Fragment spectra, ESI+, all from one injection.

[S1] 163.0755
- 105.0336   100.0 = C7H5O+ (C3H6O lost)
- 163.0756   24.2 = precursor
Interpretation: Ion C10H11O2+, likely [M+H]+ of C10H10O2; structure open. Confidence 0.92. It comes off at 5.3 min.
Possible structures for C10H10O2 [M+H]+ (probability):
- 0.36 Allyl benzoate, C=CCOC(=O)c1ccccc1
- 0.20 Benzoylacetone, CC(=O)CC(=O)c1ccccc1
- 0.14 1-(7-methoxycyclohepta-1,3,4,6-tetraen-1-yl)ethanone, COC1=CC=C=CC=C1C(C)=O
- 0.30 other

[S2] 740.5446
- 81.0701   13.0 = C6H9+
- 83.0857   9.9 = C6H11+
- 85.1014   13.1 = C6H13+
- 95.0857   18.3 = C7H11+
- 97.1013   6.1 = C7H13+
- 109.1013   10.9 = C8H13+
- 123.1168   7.3 = C9H15+
- 239.2371   6.6 = C16H31O+
- 313.2733   5.5 = C19H37O3+
- 551.5035   100.0 = C35H67O4+ (C3H12NO6P lost)
Interpretation: PG 32:0, C38H75O10P, [M+NH4]+; phosphatidylglycerol (or its isomer BMP) by its class-specific fragments. Only the total of carbons and double bonds is known. It comes off at 5.3 min.

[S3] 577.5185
- 79.0545   4.7 = C6H7+
- 81.0701   35.4 = C6H9+
- 83.0857   31.2 = C6H11+
- 85.1015   18.9 = C6H13+
- 93.0698   5.4 = C7H9+
- 95.0857   47.7 = C7H11+
- 97.1013   29.9 = C7H13+
- 107.0860   3.4 = C8H11+
- 109.1014   20.2 = C8H13+
- 111.1169   10.8 = C8H15+
- 121.1013   10.1 = C9H13+
- 123.1169   13.4 = C9H15+
- 135.1168   6.7 = C10H15+
- 137.1328   3.4 = C10H17+
- 212.7496   3.0
- 239.2370   3.2 = C16H31O+
- 266.2268   3.0
- 319.9670   3.1
- 502.1864   3.4
- 577.5179   100.0 = precursor
Interpretation: Composition C37H69O4+; not identified further. Likely class: Glycerolipids. Confidence 1.00. It comes off at 5.4 min.

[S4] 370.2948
- 85.1013   20.8 = C6H13+
- 89.0598   38.1
- 91.0544   5.3 = C7H7+
- 93.0700   6.8 = C7H9+
- 95.0855   4.7 = C7H11+
- 109.1016   4.5 = C8H13+
- 120.1016   6.5
- 121.0649   90.3 = C8H9O+
- 133.0860   19.9
- 139.0751   5.4 = C8H11O2+
- 147.0813   7.1 = C10H11O+
- 165.0911   70.2 = C10H13O2+
- 209.1181   4.1
- 227.1278   100.0 = C12H19O4+ (C9H21N lost)
Interpretation: Composition C21H40NO4+; not identified further. Confidence 1.00. It comes off at 5.4 min.

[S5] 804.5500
- 79.0542   4.9 = C6H7+
- 81.0701   8.8 = C6H9+
- 86.0965   44.8 = C5H12N+
- 95.0854   8.7 = C7H11+
- 146.9816   100.0 = C2H5NaO4P+
- 184.0736   27.1
- 537.9017   4.0
- 599.5062   6.8
- 621.4839   57.0
- 745.4771   26.6 = C41H71NaO8P+ (C3H9N lost)
- 756.3515   4.8
- 804.5533   15.4 = precursor
Interpretation: Ion C44H80NNaO8P+, likely [M+Na]+ of C44H80NO8P; structure open. Likely class: Glycerophospholipids. Confidence 0.96. It comes off at 5.4 min.

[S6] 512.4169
- 85.1014   10.2 = C6H13+
- 89.0598   100.0 = C4H9O2+
- 133.0859   58.4 = C6H13O3+
- 177.1122   17.0 = C8H17O4+
- 180.0543   4.6
- 209.9995   4.6
- 327.2009   15.0 = C14H31O8+ (C12H27N lost)
- 386.6722   5.2
- 495.3920   7.2
Interpretation: Ion C26H58NO8+, likely [M+NH4]+ of C26H54O8; structure open. Likely class: Organooxygen compounds. Confidence 0.95. It comes off at 5.5 min.
Possible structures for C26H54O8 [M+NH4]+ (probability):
- 0.30 Dodecylheptaglycol, CCCCCCCCCCCCOCCOCCOCCOCCOCCOCCOCCO
- 0.05 CCCCCCCCCCC(C)OCCOCCOCCOCCOCCOCCOCCO (in silico)
- 0.65 other

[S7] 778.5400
- 81.0700   6.1 = C6H9+
- 86.0965   48.4 = C5H12N+
- 93.0701   6.0 = C7H9+
- 95.0858   7.0 = C7H11+
- 109.1010   4.4 = C8H13+
- 146.9817   100.0 = C2H5NaO4P+
- 184.0734   52.0
- 573.4883   12.6 = C37H65O4+
- 595.4702   65.6
- 719.4628   34.0 = C39H69NaO8P+ (C3H9N lost)
- 778.5375   30.2 = precursor
Interpretation: Ion C42H78NNaO8P+, likely [M+Na]+ of C42H78NO8P; structure open. Likely class: Glycerophospholipids. Confidence 0.97. It comes off at 5.5 min.

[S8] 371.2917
- 80.0241   5.0
- 136.1122   43.8 = C9H14N+
- 137.0963   14.1 = C9H13O+
- 155.1064   26.5 = C9H15O2+
- 164.1070   33.0 = C10H14NO+
- 182.1177   84.7 = C10H16NO2+ (C10H23NO2 lost)
- 200.1282   100.0 = C10H18NO3+ (C10H21NO lost)
- 242.1367   6.5
Interpretation: Ion C20H39N2O4+, likely [M+NH4]+ of C20H35NO4; structure open. Likely class: Fatty Acyls. Confidence 0.97. It comes off at 5.5 min.

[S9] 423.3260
- 81.0700   33.2 = C6H9+
- 93.0704   5.6 = C7H9+
- 95.0856   88.6 = C7H11+
- 107.0855   9.9 = C8H11+
- 109.1016   5.2 = C8H13+
- 137.1322   44.2 = C10H17+
- 175.1116   37.5 = C12H15O+
- 201.1272   7.5 = C14H17O+
- 247.1721   6.1
- 287.2001   100.0 = C19H27O2+ (C10H16 lost)
- 405.3132   6.8
- 423.3255   25.4 = precursor
Interpretation: Composition C29H43O2+; not identified further. Confidence 1.00. It comes off at 5.6 min.

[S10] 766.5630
- 81.0700   13.9 = C6H9+
- 83.0857   14.2 = C6H11+
- 85.1014   6.5 = C6H13+
- 95.0855   20.3 = C7H11+
- 97.1011   13.7 = C7H13+
- 109.1013   7.4 = C8H13+
- 123.1169   5.8 = C9H15+
- 549.4891   7.7 = C35H65O4+
- 577.5186   100.0 = C37H69O4+ (C3H12NO6P lost)
Interpretation: [M+NH4]+ of PG 34:1, C40H77O10P (rule-based lipid annotation). Only the total of carbons and double bonds is known. It comes off at 5.6 min.

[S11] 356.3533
- 81.0700   31.9 = C6H9+
- 83.0858   44.3 = C6H11+
- 95.0856   29.1 = C7H11+
- 97.0653   5.9 = C6H9O+
- 97.1011   48.2 = C7H13+
- 100.0756   11.3 = C5H10NO+
- 107.0856   12.2 = C8H11+
- 109.1011   27.8 = C8H13+
- 111.0802   6.7 = C7H11O+
- 111.1168   19.2 = C8H15+
- 114.0915   10.1 = C6H12NO+
- 121.1012   26.7 = C9H13+
- 123.1165   8.8 = C9H15+
- 128.1074   11.8 = C7H14NO+
- 135.1171   11.5 = C10H15+
- 142.1222   7.1 = C8H16NO+
- 149.1324   20.7 = C11H17+
- 163.1480   8.9 = C12H19+ (C10H27NO2 lost)
- 303.3030   25.5
- 310.3110   25.1 = C20H40NO+ (C2H6O lost)
- 321.3145   38.6 = C22H41O+ (H2O + NH3 lost)
- 338.3419   100.0 = C22H44NO+ (H2O lost)
Interpretation: Composition C22H46NO2+; not identified further. Likely class: Fatty Acyls. Confidence 1.00. It comes off at 5.6 min.

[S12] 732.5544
- 81.0702   29.5 = C6H9+
- 83.0858   11.8 = C6H11+
- 85.1014   8.6 = C6H13+
- 93.0700   7.8 = C7H9+
- 95.0856   34.0 = C7H11+
- 97.1013   7.3 = C7H13+
- 109.1013   20.3 = C8H13+
- 112.9999   7.2 = CH6O4P+
- 123.1170   9.6 = C9H15+
- 169.0259   23.7 = C4H10O5P+
- 184.0737   28.9 = C5H15NO4P+
- 575.5046   100.0 = C37H67O4+ (C3H12NO4P lost)
- 603.5341   81.7 = C39H71O4+ (CH8NO4P lost)
Interpretation: Composition C40H79NO8P+; not identified further. Likely class: Glycerophospholipids. Confidence 0.98. It comes off at 5.9 min.

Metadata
Organism: Cucumis melo
MS platform: Q Exactive
Material: root, end section
Time: 5 days
Title: bacterized roots
